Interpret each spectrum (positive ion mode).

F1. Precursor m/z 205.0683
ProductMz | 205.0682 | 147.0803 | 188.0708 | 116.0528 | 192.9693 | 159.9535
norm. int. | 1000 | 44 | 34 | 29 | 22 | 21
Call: No confident match or formula. RT = 4.0 min

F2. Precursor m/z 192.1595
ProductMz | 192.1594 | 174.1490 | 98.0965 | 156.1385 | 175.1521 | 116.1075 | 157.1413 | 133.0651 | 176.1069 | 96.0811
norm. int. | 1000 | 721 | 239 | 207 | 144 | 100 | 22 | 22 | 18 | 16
assignment | C9H22NO3+ precursor | C9H20NO2+ (H2O lost) | C6H12N+ (C3H10O3 lost) | C9H18NO+ (2 H2O lost) | - | C6H14NO+ (C3H8O2 lost) | - | - | - | C6H10N+ (C3H12O3 lost)
Call: Triisopropanolamine, C9H21NO3, [M+H]+, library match (level 2). SMILES OC(C)CN(CC(C)O)CC(C)O. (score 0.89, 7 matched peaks). RT = 4.0 min

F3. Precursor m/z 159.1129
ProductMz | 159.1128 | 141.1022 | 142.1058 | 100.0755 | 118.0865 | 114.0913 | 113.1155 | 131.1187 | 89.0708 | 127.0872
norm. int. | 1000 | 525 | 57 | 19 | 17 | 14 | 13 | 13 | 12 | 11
assignment | C7H15N2O2+ precursor | C7H13N2O+ (H2O lost) | - | - | - | - | - | - | - | -
Call: Likely formula C7H14N2O2 ([M+H]+, ion C7H15N2O2+). RT = 4.0 min

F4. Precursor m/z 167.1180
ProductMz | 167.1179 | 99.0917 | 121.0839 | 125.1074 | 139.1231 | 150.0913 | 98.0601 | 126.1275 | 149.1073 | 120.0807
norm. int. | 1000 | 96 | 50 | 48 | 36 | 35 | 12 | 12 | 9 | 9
assignment | C9H15N2O+ precursor | C5H11N2+ (C4H4O lost) | - | C7H13N2+ (C2H2O lost) | C8H15N2+ (CO lost) | C9H12NO+ (NH3 lost) | C5H8NO+ (C4H7N lost) | - | C9H13N2+ (H2O lost) | C8H10N+ (CH5NO lost)
Call: Composition C9H15N2O+; not identified further. RT = 4.1 min

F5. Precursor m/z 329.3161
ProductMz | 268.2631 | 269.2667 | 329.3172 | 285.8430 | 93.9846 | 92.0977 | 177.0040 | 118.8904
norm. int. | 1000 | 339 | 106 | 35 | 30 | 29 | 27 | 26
assignment | C17H34NO+ (C2H7NO lost) | - | C19H41N2O2+ precursor | - | - | - | - | -
Call: Composition C19H41N2O2+; not identified further. RT = 4.2 min.
Candidates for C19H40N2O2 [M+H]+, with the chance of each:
- 0.17 N,N-dimethyl-3-(tetradecanoylamino)propan-1-amine oxide, CCCCCCCCCCCCCC(=O)NCCC[N+](C)(C)[O-]
- 0.03 6-(2-hydroxyethylamino)-N-undecylhexanamide, CCCCCCCCCCCNC(=O)CCCCCNCCO
- 0.80 none of these

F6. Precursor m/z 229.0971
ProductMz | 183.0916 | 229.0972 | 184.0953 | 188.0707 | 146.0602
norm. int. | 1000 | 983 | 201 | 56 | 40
assignment | C12H11N2+ (CH2O2 lost) | C13H13N2O2+ precursor | - | C11H10NO2+ (C2H3N lost) | -
Call: Ion formula probably C13H13N2O2+. RT = 4.2 min

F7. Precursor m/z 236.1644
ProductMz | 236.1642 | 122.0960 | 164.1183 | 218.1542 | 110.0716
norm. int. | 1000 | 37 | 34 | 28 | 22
assignment | C14H22NO2+ precursor | C8H12N+ | - | C14H20NO+ (H2O lost) | -
Call: Composition C14H22NO2+; not identified further. RT = 4.2 min

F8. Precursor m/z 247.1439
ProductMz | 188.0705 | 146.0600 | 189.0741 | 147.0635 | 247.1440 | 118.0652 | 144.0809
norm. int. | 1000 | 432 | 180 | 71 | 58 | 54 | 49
assignment | C11H10NO2+ (C3H9N lost) | C9H8NO+ | - | - | C14H19N2O2+ precursor | C8H8N+ | C10H10N+
Call: Composition C14H19N2O2+; not identified further. RT = 4.3 min

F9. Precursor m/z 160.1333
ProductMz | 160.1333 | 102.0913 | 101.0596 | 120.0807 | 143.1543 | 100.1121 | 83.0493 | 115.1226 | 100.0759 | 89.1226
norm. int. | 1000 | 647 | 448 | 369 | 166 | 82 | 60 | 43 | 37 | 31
assignment | C8H18NO2+ precursor | C5H12NO+ (C3H6O lost) | C5H9O2+ (C3H9N lost) | - | - | C6H14N+ (C2H4O2 lost) | C5H7O+ (C3H11NO lost) | - | C5H10NO+ (C3H8O lost) | -
Call: Composition C8H18NO2+; not identified further. RT = 4.3 min

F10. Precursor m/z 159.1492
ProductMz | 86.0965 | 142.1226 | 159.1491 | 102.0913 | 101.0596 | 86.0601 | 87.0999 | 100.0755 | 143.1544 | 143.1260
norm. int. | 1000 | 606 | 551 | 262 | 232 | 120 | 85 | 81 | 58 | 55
assignment | C5H12N+ (C3H7NO lost) | C8H16NO+ (NH3 lost) | C8H19N2O+ precursor | - | - | C4H8NO+ (C4H11N lost) | - | - | - | -
Call: Level 3: C8H18N2O | [M+H]+ | C3:0 Cadaverine or isomer | CCC(=O)NCCCCCN. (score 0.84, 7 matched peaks). RT = 4.3 min

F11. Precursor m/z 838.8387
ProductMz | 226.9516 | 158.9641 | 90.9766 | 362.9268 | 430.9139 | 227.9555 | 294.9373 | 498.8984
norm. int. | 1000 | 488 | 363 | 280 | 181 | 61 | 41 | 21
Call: No annotation. RT = 4.5 min

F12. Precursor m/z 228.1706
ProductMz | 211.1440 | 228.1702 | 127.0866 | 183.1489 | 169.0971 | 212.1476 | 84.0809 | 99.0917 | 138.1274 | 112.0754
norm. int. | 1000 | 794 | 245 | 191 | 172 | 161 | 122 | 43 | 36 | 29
assignment | C11H19N2O2+ (NH3 lost) | C11H22N3O2+ precursor | C6H11N2O+ | C10H19N2O+ (CH3NO lost) | C8H13N2O2+ (C3H9N lost) | - | C5H10N+ | C5H11N2+ | - | -
Call: Likely formula C11H21N3O2 ([M+H]+, ion C11H22N3O2+). RT = 4.6 min.
Candidates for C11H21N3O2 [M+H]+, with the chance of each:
- 0.18 3-(4-aminobutyl)-6-propan-2-ylpiperazine-2,5-dione, CC(C)C1NC(=O)C(CCCCN)NC1=O (in silico)
- 0.82 none of these

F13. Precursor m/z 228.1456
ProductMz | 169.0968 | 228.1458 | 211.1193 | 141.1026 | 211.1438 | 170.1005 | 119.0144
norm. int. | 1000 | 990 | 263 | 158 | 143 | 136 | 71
assignment | C8H13N2O2+ (CH5N3 lost) | C9H18N5O2+ precursor | C9H15N4O2+ (NH3 lost) | C7H13N2O+ (C2H5N3O lost) | - | - | -
Call: Likely formula C9H17N5O2 ([M+H]+, ion C9H18N5O2+). Class: Carboxylic acids and derivatives. RT = 4.7 min.
Candidates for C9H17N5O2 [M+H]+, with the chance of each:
- 0.13 CC1NC(=O)C(CCCNC(=N)N)NC1=O (in silico)
- 0.87 none of these

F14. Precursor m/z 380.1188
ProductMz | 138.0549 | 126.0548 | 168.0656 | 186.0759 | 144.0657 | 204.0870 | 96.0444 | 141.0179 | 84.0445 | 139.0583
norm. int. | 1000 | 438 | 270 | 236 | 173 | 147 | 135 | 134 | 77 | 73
assignment | C7H8NO2+ | C6H8NO2+ | C8H10NO3+ | C8H12NO4+ | C6H10NO3+ | C8H14NO5+ | C5H6NO+ | C6H5O4+ | C4H6NO+ | -
Call: Composition C14H22NO11+; not identified further. RT = 4.7 min

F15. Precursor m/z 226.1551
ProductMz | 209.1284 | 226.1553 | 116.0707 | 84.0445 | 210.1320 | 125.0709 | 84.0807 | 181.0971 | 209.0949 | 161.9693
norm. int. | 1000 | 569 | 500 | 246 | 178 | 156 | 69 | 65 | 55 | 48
assignment | C11H17N2O2+ (NH3 lost) | C11H20N3O2+ precursor | C5H10NO2+ | C4H6NO+ | - | C6H9N2O+ | C5H10N+ | C9H13N2O2+ (C2H7N lost) | - | -
Call: Composition C11H20N3O2+; not identified further. RT = 4.9 min

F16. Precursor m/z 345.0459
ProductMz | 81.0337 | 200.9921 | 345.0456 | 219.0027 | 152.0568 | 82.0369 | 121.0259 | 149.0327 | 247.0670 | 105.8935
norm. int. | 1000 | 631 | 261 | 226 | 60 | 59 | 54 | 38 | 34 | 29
assignment | C5H5O+ | C5H7NaO5P+ | C10H15N2NaO8P+ precursor | - | - | - | C5H6NaO2+ | C5H6N2NaO2+ | - | -
Call: Level 2: Thymidine 5'-monophosphate | C10H15N2O8P | [M+Na]+ | Cc1cn(C2CC(O)C(COP(=O)(O)O)O2)c(=O)[nH]c1=O. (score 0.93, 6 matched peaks). RT = 4.9 min

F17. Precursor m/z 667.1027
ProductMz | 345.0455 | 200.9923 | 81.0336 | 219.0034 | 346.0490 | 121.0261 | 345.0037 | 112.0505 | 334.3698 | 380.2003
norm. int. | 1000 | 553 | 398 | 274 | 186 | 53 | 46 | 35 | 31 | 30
assignment | - | C5H7NaO5P+ | C5H5O+ | - | - | C5H6NaO2+ | - | - | - | -
Call: Composition C20H30N4NaO16P2+; not identified further. RT = 4.9 min

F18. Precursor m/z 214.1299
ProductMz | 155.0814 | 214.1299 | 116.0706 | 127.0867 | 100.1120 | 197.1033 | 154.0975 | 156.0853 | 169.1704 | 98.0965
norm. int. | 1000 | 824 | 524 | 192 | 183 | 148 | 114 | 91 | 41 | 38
assignment | C7H11N2O2+ (CH5N3 lost) | C8H16N5O2+ precursor | C5H10NO2+ (C3H6N4 lost) | C6H11N2O+ (C2H5N3O lost) | C6H14N+ | C8H13N4O2+ (NH3 lost) | C7H12N3O+ (CH4N2O lost) | - | - | -
Call: Composition C8H16N5O2+; not identified further. RT = 5.1 min

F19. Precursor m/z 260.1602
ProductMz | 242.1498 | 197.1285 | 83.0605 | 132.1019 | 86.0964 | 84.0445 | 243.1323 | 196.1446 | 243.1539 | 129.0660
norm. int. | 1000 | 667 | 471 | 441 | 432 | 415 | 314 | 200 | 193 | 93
assignment | C11H20N3O3+ (H2O lost) | C10H17N2O2+ (CH5NO2 lost) | C4H7N2+ | C6H14NO2+ | C5H12N+ | C4H6NO+ | - | C10H18N3O+ (CH2O2 + H2O lost) | - | C5H9N2O2+
Call: Likely formula C11H21N3O4 ([M+H]+, ion C11H22N3O4+). Class: Carboxylic acids and derivatives. RT = 5.1 min.
Candidates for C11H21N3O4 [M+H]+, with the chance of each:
- 0.10 Gln-Ile, CCC(C)C(NC(=O)C(N)CCC(N)=O)C(=O)O
- 0.06 Gln-Leu, CC(C)CC(NC(=O)C(N)CCC(N)=O)C(=O)O
- 0.84 none of these

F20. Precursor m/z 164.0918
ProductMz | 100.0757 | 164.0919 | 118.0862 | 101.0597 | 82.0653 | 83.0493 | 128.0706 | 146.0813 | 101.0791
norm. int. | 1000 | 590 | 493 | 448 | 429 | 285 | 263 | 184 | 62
assignment | C5H10NO+ (CH2O2 + H2O lost) | C6H14NO4+ precursor | C5H12NO2+ (CH2O2 lost) | C5H9O2+ (CH5NO2 lost) | C5H8N+ (CH6O4 lost) | C5H7O+ (CH7NO3 lost) | C6H10NO2+ (2 H2O lost) | C6H12NO3+ (H2O lost) | -
Call: Likely formula C6H13NO4 ([M+H]+, ion C6H14NO4+). RT = 5.1 min

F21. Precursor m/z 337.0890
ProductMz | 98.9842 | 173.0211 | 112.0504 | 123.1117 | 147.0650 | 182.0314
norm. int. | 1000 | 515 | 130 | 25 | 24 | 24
assignment | H4O4P+ | C3H10O6P+ | - | - | - | -
Call: Likely formula C9H21O11P ([M+H]+, ion C9H22O11P+). RT = 5.1 min.
Candidates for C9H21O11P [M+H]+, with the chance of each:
- 0.17 O=P(O)(OCC(O)CO)OCC(O)C(O)C(O)C(O)CO (in silico)
- 0.83 none of these

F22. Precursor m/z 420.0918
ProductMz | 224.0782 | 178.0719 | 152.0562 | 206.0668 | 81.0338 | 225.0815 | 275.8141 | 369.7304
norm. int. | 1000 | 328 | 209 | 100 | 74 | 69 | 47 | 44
assignment | C8H10N5O3+ | - | - | - | C5H5O+ | - | - | -
Call: Likely formula C13H18N5O9P ([M+H]+, ion C13H19N5O9P+). RT = 5.2 min.
Candidates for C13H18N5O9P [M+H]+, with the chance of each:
- 0.14 CC(Nc1nc2c(ncn2C2CC(O)C(COP(=O)(O)O)O2)c(=O)[nH]1)C(=O)O (in silico)
- 0.04 CC(O)C(=O)Nc1nc(O)c2ncn(C3CC(O)C(COP(=O)(O)O)O3)c2n1 (in silico)
- 0.82 none of these

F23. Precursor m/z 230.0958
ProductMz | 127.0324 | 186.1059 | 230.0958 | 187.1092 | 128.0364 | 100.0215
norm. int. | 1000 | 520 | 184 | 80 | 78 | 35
assignment | C5H7N2S+ | C8H16N3S+ (CO2 lost) | C9H16N3O2S+ precursor | - | - | C4H6NS+
Call: Neutral formula C9H15N3O2S ([M+H]+); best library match Ergothioneine, SMILES C[N+](C)(C)C(Cc1c[nH]c(=S)[nH]1)C(=O)[O-]. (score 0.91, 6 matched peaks). RT = 5.2 min

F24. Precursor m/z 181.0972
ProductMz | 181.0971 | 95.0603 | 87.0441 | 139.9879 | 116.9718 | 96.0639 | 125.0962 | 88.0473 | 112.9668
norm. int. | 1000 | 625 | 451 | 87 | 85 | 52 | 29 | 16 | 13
assignment | C9H13N2O2+ precursor | C5H7N2+ (C4H6O2 lost) | C4H7O2+ (C5H6N2 lost) | - | - | - | C8H13O+ (CN2O lost) | - | -
Call: Composition C9H13N2O2+; not identified further. RT = 5.2 min

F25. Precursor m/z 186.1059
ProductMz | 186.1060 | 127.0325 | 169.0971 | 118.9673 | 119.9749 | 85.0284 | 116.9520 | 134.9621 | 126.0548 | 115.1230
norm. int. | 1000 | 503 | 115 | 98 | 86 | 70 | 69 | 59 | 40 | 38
assignment | C8H16N3S+ precursor | C5H7N2S+ (C3H9N lost) | - | - | - | - | - | - | - | C6H15N2+ (C2HNS lost)
Call: Composition C8H16N3S+; not identified further. May be an in-source fragment. RT = 5.3 min

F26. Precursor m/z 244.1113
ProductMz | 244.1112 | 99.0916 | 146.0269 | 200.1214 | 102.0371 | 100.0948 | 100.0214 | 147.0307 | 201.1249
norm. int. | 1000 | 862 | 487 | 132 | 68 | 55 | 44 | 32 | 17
assignment | C10H18N3O2S+ precursor | C5H11N2+ | C5H8NO2S+ (C5H10N2 lost) | C9H18N3S+ (CO2 lost) | C4H8NS+ | - | C4H6NS+ | - | -
Call: Ion formula probably C10H18N3O2S+. RT = 5.3 min

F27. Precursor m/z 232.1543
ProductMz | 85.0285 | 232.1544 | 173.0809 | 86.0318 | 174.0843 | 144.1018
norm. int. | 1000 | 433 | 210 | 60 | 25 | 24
assignment | C4H5O2+ | C11H22NO4+ precursor | C8H13O4+ (C3H9N lost) | - | - | C7H14NO2+ (C4H8O2 lost)
Call: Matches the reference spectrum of CAR 4:0: C11H21NO4, ion [M+H]+. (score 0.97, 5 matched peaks). RT = 5.4 min

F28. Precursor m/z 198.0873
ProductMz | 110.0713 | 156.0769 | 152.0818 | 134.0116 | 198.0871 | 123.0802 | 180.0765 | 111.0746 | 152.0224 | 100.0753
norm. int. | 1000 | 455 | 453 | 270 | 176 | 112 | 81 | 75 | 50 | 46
assignment | C5H8N3+ histidine immonium | C6H10N3O2+ (C2H2O lost) | C7H10N3O+ (CH2O2 lost) | - | C8H12N3O3+ precursor | - | C8H10N3O2+ (H2O lost) | - | - | -
Call: [M+H]+, C8H11N3O3, CC(=O)NC(Cc1cnc[nH]1)C(=O)O, N-Acetylhistidine [level 2]. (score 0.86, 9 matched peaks). RT = 5.6 min

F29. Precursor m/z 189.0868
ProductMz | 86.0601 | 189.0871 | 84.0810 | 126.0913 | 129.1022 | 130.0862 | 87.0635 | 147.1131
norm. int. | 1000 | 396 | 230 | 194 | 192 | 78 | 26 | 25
assignment | C4H8NO+ | C7H13N2O4+ precursor | C5H10N+ | - | - | C6H12NO2+ (CHNO2 lost) | - | -
Call: Likely formula C7H12N2O4 ([M+H]+, ion C7H13N2O4+). Class: Carboxylic acids and derivatives. RT = 5.7 min.
Candidates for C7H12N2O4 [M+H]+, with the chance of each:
- 0.25 glycyl-hydroxyproline, NCC(=O)N1CC(O)CC1C(=O)O
- 0.05 O=C(O)CNC(=O)C1CC(O)CN1
- 0.70 none of these

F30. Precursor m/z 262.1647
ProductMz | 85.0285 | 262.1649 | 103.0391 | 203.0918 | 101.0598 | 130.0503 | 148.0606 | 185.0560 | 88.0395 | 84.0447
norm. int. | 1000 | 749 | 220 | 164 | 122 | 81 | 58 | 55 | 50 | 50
assignment | C4H5O2+ | C12H24NO5+ precursor | C4H7O3+ | C9H15O5+ (C3H9N lost) | C5H9O2+ | C5H8NO3+ | C5H10NO4+ | - | C3H6NO2+ | C4H6NO+
Call: Level 3: CAR 5:0;O | C12H23NO5 | [M+H]+. RT = 5.8 min

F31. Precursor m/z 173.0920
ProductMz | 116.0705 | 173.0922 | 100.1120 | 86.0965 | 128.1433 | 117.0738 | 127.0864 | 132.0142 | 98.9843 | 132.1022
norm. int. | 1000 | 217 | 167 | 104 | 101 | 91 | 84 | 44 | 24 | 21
assignment | C5H10NO2+ (C2H3NO lost) | C7H13N2O3+ precursor | - | C5H12N+ (C2HNO3 lost) | - | - | C6H11N2O+ (CH2O2 lost) | - | - | -
Call: Glycyl-L-proline, NCC(=O)N1CCCC1C(=O)O or a close isomer (C7H12N2O3, [M+H]+). RT = 5.9 min.
Candidates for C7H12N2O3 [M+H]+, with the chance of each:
- 0.92 Glycyl-L-proline, NCC(=O)N1CCCC1C(=O)O
- 0.08 none of these

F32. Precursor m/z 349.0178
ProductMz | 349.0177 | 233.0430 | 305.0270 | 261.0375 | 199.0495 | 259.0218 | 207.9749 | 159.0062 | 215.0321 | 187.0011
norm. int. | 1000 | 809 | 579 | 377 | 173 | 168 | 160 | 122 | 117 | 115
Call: No annotation. RT = 6.1 min

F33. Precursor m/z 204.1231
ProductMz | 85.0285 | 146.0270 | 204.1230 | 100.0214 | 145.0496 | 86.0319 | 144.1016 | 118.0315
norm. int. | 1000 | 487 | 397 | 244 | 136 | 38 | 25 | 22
assignment | C4H5O2+ | - | C9H18NO4+ precursor | - | C6H9O4+ (C3H9N lost) | - | - | -
Call: Composition C9H18NO4+; not identified further. RT = 6.1 min

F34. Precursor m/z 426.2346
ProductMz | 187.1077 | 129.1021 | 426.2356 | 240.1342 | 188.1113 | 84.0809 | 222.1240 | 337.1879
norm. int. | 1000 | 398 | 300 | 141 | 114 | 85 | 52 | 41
assignment | C8H15N2O3+ | C6H13N2O+ | C19H32N5O6+ precursor | C11H18N3O3+ | - | C5H10N+ | C11H16N3O2+ | C16H25N4O4+ (C3H7NO2 lost)
Call: Likely formula C19H31N5O6 ([M+H]+, ion C19H32N5O6+). RT = 6.2 min.
Candidates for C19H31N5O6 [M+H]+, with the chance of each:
- 0.20 CC(NC(=O)C1CCCN1C(=O)C(CCCCN)NC(=O)C1CCC(=O)N1)C(=O)O (in silico)
- 0.80 none of these

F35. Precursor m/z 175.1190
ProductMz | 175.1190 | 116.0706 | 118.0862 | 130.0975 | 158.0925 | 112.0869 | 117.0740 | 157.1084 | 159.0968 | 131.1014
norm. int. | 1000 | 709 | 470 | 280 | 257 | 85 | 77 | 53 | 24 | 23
assignment | C6H15N4O2+ precursor | C5H10NO2+ (CH5N3 lost) | C5H12NO2+ (CH3N3 lost) | C5H12N3O+ (CH3NO lost) | C6H12N3O2+ (NH3 lost) | C5H10N3+ (CH5NO2 lost) | - | C6H13N4O+ (H2O lost) | - | -
Call: Composition C6H15N4O2+; not identified further. RT = 6.2 min

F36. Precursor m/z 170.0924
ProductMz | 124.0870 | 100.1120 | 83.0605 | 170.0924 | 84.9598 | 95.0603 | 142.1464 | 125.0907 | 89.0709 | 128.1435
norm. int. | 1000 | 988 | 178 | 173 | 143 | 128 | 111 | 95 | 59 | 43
assignment | C6H10N3+ (CH2O2 lost) | - | C4H7N2+ (C3H5NO2 lost) | C7H12N3O2+ precursor | - | C5H7N2+ (C2H5NO2 lost) | - | - | C3H9N2O+ (C4H3NO lost) | -
Call: Likely formula C7H11N3O2 ([M+H]+, ion C7H12N3O2+). RT = 6.3 min.
Candidates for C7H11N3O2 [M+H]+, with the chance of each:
- 0.08 N-Methylhistidine, CNC(Cc1cnc[nH]1)C(=O)O
- 0.05 1-Methyl-L-histidine, Cn1cnc(CC(N)C(=O)O)c1
- 0.87 none of these

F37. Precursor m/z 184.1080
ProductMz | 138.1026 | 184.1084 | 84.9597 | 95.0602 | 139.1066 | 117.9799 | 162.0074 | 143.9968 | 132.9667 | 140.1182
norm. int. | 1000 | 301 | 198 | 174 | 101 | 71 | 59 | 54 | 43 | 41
assignment | C7H12N3+ (CH2O2 lost) | C8H14N3O2+ precursor | - | C5H7N2+ (C3H7NO2 lost) | - | - | - | - | - | C7H14N3+ (CO2 lost)
Call: Likely formula C8H13N3O2 ([M+H]+, ion C8H14N3O2+). RT = 6.3 min.
Candidates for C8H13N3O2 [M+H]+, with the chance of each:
- 0.25 2-[2-(1H-imidazol-5-yl)ethylamino]propanoic acid, CC(NCCc1cnc[nH]1)C(=O)O
- 0.07 2-(dimethylamino)-3-(1H-imidazol-5-yl)propanoic acid, CN(C)C(Cc1cnc[nH]1)C(=O)O
- 0.68 none of these

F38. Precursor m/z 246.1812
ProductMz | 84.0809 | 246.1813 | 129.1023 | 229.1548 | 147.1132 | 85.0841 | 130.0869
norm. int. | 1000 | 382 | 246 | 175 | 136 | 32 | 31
assignment | C5H10N+ | C11H24N3O3+ precursor | C6H13N2O+ | C11H21N2O3+ (NH3 lost) | C6H15N2O2+ (C5H9NO lost) | - | -
Call: Likely formula C11H23N3O3 ([M+H]+, ion C11H24N3O3+). Class: Carboxylic acids and derivatives. RT = 6.3 min.
Candidates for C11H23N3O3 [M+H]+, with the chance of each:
- 0.30 Lysylvaline, CC(C)C(NC(=O)C(N)CCCCN)C(=O)O
- 0.05 Valyllysine, CC(C)C(N)C(=O)NC(CCCCN)C(=O)O
- 0.65 none of these

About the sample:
Species: Homo sapiens
MS platform: Q Exactive
Study design: Sputum methanol extracts from cystic fibrosis patients treated with tobramycin were analysed by HILIC LC-MS/MS to detect tobramycin and its metabolites. Some patients had Aspergillus reads in oxygen experiments and others did not. Each patient has five replicate injections.
Sample: extract: methanol, then water/methanol 4:1; material: sputum; aspergillus reads: present; treatment: tobramycin; clinical group: cystic fibrosis; method: HILIC positive DDA Q Exactive
Data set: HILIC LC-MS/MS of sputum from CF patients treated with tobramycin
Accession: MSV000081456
